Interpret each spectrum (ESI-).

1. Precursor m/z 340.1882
82.030 <11%> "C4H4NO-", 84.036 <6%>, 87.073 <7%>, 112.041 <6%> "C5H6NO2-", 116.072 <100%> "C5H10NO2-", 127.052 <12%> "C5H7N2O2-", 130.088 <44%> "C6H12NO2-", 171.981 <6%>, 179.120 <10%> "C10H15N2O- loss of C6H11NO4", 180.103 <12%> "C10H14NO2- loss of C6H12N2O3", 183.114 <11%> "C9H15N2O2- loss of C7H11NO3", 185.166 <12%> "C10H21N2O- loss of C6H5NO4", 209.094 <18%> "C10H13N2O3- loss of C6H13NO2", 223.110 <40%> "C11H15N2O3- loss of C5H11NO2", 239.127 <6%>, 296.199 <32%> "C15H26N3O3- loss of CO2", 340.187 <48%> "C16H26N3O5- (precursor)"
Interpretation: The ion is C16H26N3O5-. (p = 0.99). Retention 2.4 min. Collision energy 77.

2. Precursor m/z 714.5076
78.959 <17%> "O3P-", 140.012 <6%> "C2H7NO4P-", 253.217 <100%> "C16H29O2-", 281.248 <51%> "C18H33O2-"
Interpretation: Head-group and chain ions give phosphatidylethanolamine: PE 16:1_18:1, C39H74NO8P, [M-H]-. Retention 2.4 min. Collision energy 77.

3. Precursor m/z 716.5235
78.959 <19%> "O3P-", 140.012 <5%> "C2H7NO4P-", 253.217 <6%> "C16H29O2-", 255.233 <38%> "C16H31O2-", 281.249 <100%> "C18H33O2-"
Interpretation: Fragments are those of a phosphatidylethanolamine. Mass fits PE 16:0_18:1, C39H76NO8P, as [M-H]-. Retention 2.4 min. Collision energy 77.

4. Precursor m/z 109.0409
41.999 <16%> "CNO- loss of C4H5N", 43.950 <13%>, 50.004 <14%> "C3N- loss of C2H5NO", 51.906 <13%>, 58.030 <18%>, 65.015 <14%> "C3HN2- loss of C2H4O", 67.030 <100%> "C3H3N2- loss of C2H2O", 109.041 <87%> "C5H5N2O- (precursor)"
Interpretation: C5H5N2O-; most likely C5H6N2O as [M-H]-. No structure assigned. (p = 0.96). Retention 2.4 min. Collision energy 77.
Ranked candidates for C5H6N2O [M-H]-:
  0.30 N-[(Z)-2-cyanoethenyl]acetamide, CC(=O)NC=CC#N
  0.08 N-(1-cyanoethenyl)acetamide, C=C(C#N)NC(C)=O
  0.62 something else

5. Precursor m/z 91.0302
40.019 <24%>, 50.004 <43%> "C3N- loss of C2H3N", 64.007 <24%> "C3N2-•", 91.030 <100%> "C5H3N2- (precursor)"
Interpretation: The ion is C5H3N2-. (p = 1.00). Retention 2.4 min. Collision energy 77.

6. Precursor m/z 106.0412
41.015 <25%>, 64.019 <4%> "C4H2N- loss of CH2N2", 65.015 <6%> "C3HN2- loss of C2H3N", 106.041 <100%> "C5H4N3- (precursor)"
Interpretation: The ion is C5H4N3-. Possibly formed in the source. (p = 1.00). Retention 2.4 min. Collision energy 77.

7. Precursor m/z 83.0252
40.007 <7%>, 41.015 <39%>, 41.999 <11%> "CNO- loss of C2H3N", 66.959 <11%>, 68.002 <8%> "C2N2O-•", 83.025 <100%> "C3H3N2O- (precursor)"
Interpretation: C3H3N2O-; most likely C3H4N2O as [M-H]-. No structure assigned. (p = 0.95). Retention 2.4 min. Collision energy 77.
Ranked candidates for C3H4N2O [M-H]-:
  0.43 N-cyanoacetamide, CC(=O)NC#N
  0.57 something else

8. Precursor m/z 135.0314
65.015 <16%> "C3HN2- loss of C2H2N2O", 66.010 <6%>, 92.026 <58%> "C4H2N3- loss of HNCO", 99.926 <6%>, 135.032 <100%> "C5H3N4O- (precursor)"
Interpretation: The ion is C5H3N4O-. Likely class: Imidazopyrimidines. (p = 1.00). Retention 2.4 min. Collision energy 77.

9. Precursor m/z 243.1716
110.025 <23%> "C5H4NO2- loss of C7H19NO", 130.087 <78%> "C6H12NO2- loss of C6H11NO", 199.182 <58%> "C11H23N2O- loss of CO2", 202.985 <16%>, 243.171 <100%> "C12H23N2O3- (precursor)"
Interpretation: C12H23N2O3-; most likely C12H24N2O3 as [M-H]-. No structure assigned. Likely class: Carboxylic acids and derivatives. (p = 0.99). Retention 2.4 min. Collision energy 77.
Ranked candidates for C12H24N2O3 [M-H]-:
  0.15 H-Leu-Ile-OH, CCC(C)C(NC(=O)C(N)CC(C)C)C(=O)O
  0.08 Leucylleucine, CC(C)CC(N)C(=O)NC(CC(C)C)C(=O)O
  0.07 Isoleucylisoleucine, CCC(C)C(N)C(=O)NC(C(=O)O)C(C)CC
  0.05 H-Ile-Leu-OH, CCC(C)C(N)C(=O)NC(CC(C)C)C(=O)O
  0.65 something else

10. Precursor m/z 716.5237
78.959 <14%> "O3P-", 140.012 <5%> "C2H7NO4P-", 253.218 <5%> "C16H29O2-", 255.233 <40%> "C16H31O2-", 281.249 <100%> "C18H33O2-"
Interpretation: PE 16:0_18:1, C39H76NO8P, [M-H]-; phosphatidylethanolamine by its class-specific fragments. Retention 2.4 min. Collision energy 77.

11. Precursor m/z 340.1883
82.030 <9%> "C4H4NO-", 112.041 <8%> "C5H6NO2-", 112.077 <7%> "C6H10NO-", 116.072 <100%> "C5H10NO2-", 127.052 <13%> "C5H7N2O2-", 130.087 <45%> "C6H12NO2-", 155.084 <9%>, 180.104 <20%> "C10H14NO2- loss of C6H12N2O3", 183.114 <10%> "C9H15N2O2- loss of C7H11NO3", 185.166 <11%> "C10H21N2O- loss of C6H5NO4", 209.093 <9%> "C10H13N2O3- loss of C6H13NO2", 223.110 <42%> "C11H15N2O3- loss of C5H11NO2", 296.199 <35%> "C15H26N3O3- loss of CO2", 336.387 <8%>, 340.191 <40%> "C16H26N3O5- (precursor)"
Interpretation: The ion is C16H26N3O5-. (p = 0.99). Retention 2.4 min. Collision energy 77.

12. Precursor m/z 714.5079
78.959 <19%> "O3P-", 140.013 <7%> "C2H7NO4P-", 253.217 <100%> "C16H29O2-", 281.249 <48%> "C18H33O2-"
Interpretation: PE 16:1_18:1, C39H74NO8P, [M-H]-; phosphatidylethanolamine by its class-specific fragments. Retention 2.4 min. Collision energy 77.

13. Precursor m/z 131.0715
64.007 <18%>, 85.066 <93%> "C5H9O- loss of CH2O2", 97.961 <10%>, 99.009 <12%>, 131.072 <100%> "C6H11O3- (precursor)"
Interpretation: The ion is C6H11O3-. (p = 1.00). Retention 2.4 min. Collision energy 77.

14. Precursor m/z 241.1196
82.030 <18%> "C4H4NO- loss of C7H13NO3", 141.104 <36%> "C7H13N2O- loss of C4H4O3", 190.042 <21%>, 197.131 <100%> "C10H17N2O2- loss of CO2", 241.119 <48%> "C11H17N2O4- (precursor)"
Interpretation: C11H17N2O4-; most likely C11H18N2O4 as [M-H]-. No structure assigned. Likely class: Carboxylic acids and derivatives. (p = 0.97). Retention 2.4 min. Collision energy 77.
Ranked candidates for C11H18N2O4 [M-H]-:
  0.41 Pyroglutamylleucine, CC(C)CC(NC(=O)C1CCC(=O)N1)C(=O)O
  0.28 PyroglutamylIsoleucine, CCC(C)C(NC(=O)C1CCC(=O)N1)C(=O)O
  0.05 2-[(5-oxopyrrolidine-2-carbonyl)amino]hexanoic acid, CCCCC(NC(=O)C1CCC(=O)N1)C(=O)O
  0.26 something else

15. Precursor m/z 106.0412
41.015 <71%>, 58.970 <5%>, 64.020 <9%> "C4H2N- loss of CH2N2", 65.015 <9%> "C3HN2- loss of C2H3N", 75.872 <5%>, 106.041 <100%> "C5H4N3- (precursor)"
Interpretation: C5H4N3-; most likely C5H5N3 as [M-H]-. No structure assigned. (p = 0.90). Retention 2.5 min. Collision energy 77.
Ranked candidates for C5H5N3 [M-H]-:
  0.11 5-ethynyl-1H-imidazol-2-amine, C#Cc1cnc(N)[nH]1
  0.04 CC(CC#N)=NC#N (in silico)
  0.85 something else

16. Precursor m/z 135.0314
65.015 <15%> "C3HN2- loss of C2H2N2O", 66.010 <8%>, 92.026 <61%> "C4H2N3- loss of HNCO", 99.926 <4%>, 135.032 <100%> "C5H3N4O- (precursor)"
Interpretation: The ion is C5H3N4O-. Likely class: Imidazopyrimidines. (p = 1.00). Retention 2.5 min. Collision energy 77.

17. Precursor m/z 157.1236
59.014 <100%> "C2H3O2- loss of C7H14", 112.923 <13%>, 130.041 <16%>, 157.123 <61%> "C9H17O2- (precursor)"
Interpretation: C9H17O2-; most likely C9H18O2 as [M-H]-. No structure assigned. (p = 0.98). Retention 2.5 min. Collision energy 77.
Ranked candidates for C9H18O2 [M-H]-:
  0.33 3,5,5-trimethyl-hexanoic acid, CC(CC(=O)O)CC(C)(C)C
  0.03 Heptyl acetate, CCCCCCCOC(C)=O
  0.64 something else

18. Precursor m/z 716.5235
78.959 <17%> "O3P-", 140.012 <5%> "C2H7NO4P-", 253.217 <6%> "C16H29O2-", 255.233 <41%> "C16H31O2-", 281.249 <100%> "C18H33O2-"
Interpretation: Lipid: PE 16:0_18:1 (C39H76NO8P, [M-H]-). Retention 2.5 min. Collision energy 77.

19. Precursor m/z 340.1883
55.073 <7%>, 79.958 <8%>, 82.030 <14%> "C4H4NO-", 116.072 <100%> "C5H10NO2-", 127.052 <12%> "C5H7N2O2-", 130.088 <33%> "C6H12NO2-", 180.105 <11%>, 183.115 <12%> "C9H15N2O2- loss of C7H11NO3", 185.167 <13%> "C10H21N2O- loss of C6H5NO4", 197.131 <8%>, 209.094 <11%> "C10H13N2O3- loss of C6H13NO2", 223.109 <43%> "C11H15N2O3- loss of C5H11NO2", 296.198 <33%> "C15H26N3O3- loss of CO2", 340.186 <46%> "C16H26N3O5- (precursor)"
Interpretation: The ion is C16H26N3O5-. (p = 0.99). Retention 2.5 min. Collision energy 77.

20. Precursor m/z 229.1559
50.937 <16%>, 87.068 <15%>, 99.910 <15%>, 116.072 <40%> "C5H10NO2- loss of C6H11NO", 130.087 <29%> "C6H12NO2- loss of C5H9NO", 157.172 <19%> "C9H21N2- loss of C2O3", 185.166 <70%> "C10H21N2O- loss of CO2", 224.170 <19%>, 229.156 <100%> "C11H21N2O3- (precursor)"
Interpretation: C11H21N2O3-; most likely C11H22N2O3 as [M-H]-. No structure assigned. Likely class: Carboxylic acids and derivatives. (p = 0.95). Retention 2.5 min. Collision energy 77.
Ranked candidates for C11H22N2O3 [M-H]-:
  0.24 Valylleucine, CC(C)CC(NC(=O)C(N)C(C)C)C(=O)O
  0.15 ValylIsoleucine, CCC(C)C(NC(=O)C(N)C(C)C)C(=O)O
  0.03 Leucylvaline, CC(C)CC(N)C(=O)NC(C(=O)O)C(C)C
  0.58 something else

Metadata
Source: Escherichia coli
Instrument: Thermo Orbitrap Exploris 240
Run details: material: bacterial cell pellet; time: 2 h; strain: clinical isolate; dose: 4x MIC
Data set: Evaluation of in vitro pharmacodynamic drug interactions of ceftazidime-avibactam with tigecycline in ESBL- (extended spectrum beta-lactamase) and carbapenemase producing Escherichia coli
